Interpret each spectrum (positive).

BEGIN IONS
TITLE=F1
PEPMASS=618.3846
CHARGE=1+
55.0548 12 C4H7+
67.0546 21 C5H7+
81.0702 25 C6H9+
83.0858 19 C6H11+
93.0700 16 C7H9+
95.0855 19 C7H11+
97.1013 38 C7H13+
107.0856 21 C8H11+
109.1013 24 C8H13+
121.1013 11
123.1170 20 C9H15+
125.0962 53
133.1013 17
151.1117 11 C10H15O+
189.1123 46 C9H17O4+
227.1280 100 C12H19O4+
282.2789 47 C18H36NO+
283.2824 30
397.2230 20 C21H33O7+
413.2543 34 C22H37O7+
415.2335 19 C21H35O8+
583.3488 15 C31H51O10+
END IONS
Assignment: The ion is C31H56NO11+. Confidence 0.98. Retention 5.1 min.

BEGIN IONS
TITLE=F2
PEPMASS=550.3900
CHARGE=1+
60.0813 4 C3H10N+
86.0966 16 C5H12N+
104.1071 65 C5H14NO+
124.9999 6 C2H6O4P+
184.0735 100 C5H15NO4P+
550.3937 8 precursor
END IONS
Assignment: Level 3: LPC 20:1 | C28H56NO7P | [M+H]+. Retention 5.4 min.

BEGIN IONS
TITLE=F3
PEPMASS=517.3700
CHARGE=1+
57.0704 8 C4H9+
67.0547 9 C5H7+
69.0703 10 C5H9+
71.0859 6 C5H11+
81.0701 16 C6H9+
83.0858 9 C6H11+
89.0598 6 C4H9O2+
93.0701 11 C7H9+
95.0856 20 C7H11+
97.0650 6 C6H9O+
97.1013 10 C7H13+
107.0856 12 C8H11+
109.1013 19 C8H13+
111.0805 6 C7H11O+
119.0857 7 C9H11+
121.1014 11
123.1169 8 C9H15+
125.0962 10
133.1012 8
135.1167 8 C10H15+
229.1438 7 C12H21O4+
517.3735 100 precursor
END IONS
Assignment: Ion C26H54NaO8+, likely [M+Na]+ of C26H54O8; structure open. Class: Organooxygen compounds. Another ion of the same compound would help confirm this. Confidence 0.92. Retention 5.5 min.

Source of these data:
Sample origin: Homo sapiens
Acquired on: Q Exactive
Run details: material: vagina; extract: ethanol-water (9:1); clinical group: healthy; method: C18 positive ESI, Q Exactive
Data set: Amerindians UrbanizationGradient
Tags: feces, urine, skin, urban
Repository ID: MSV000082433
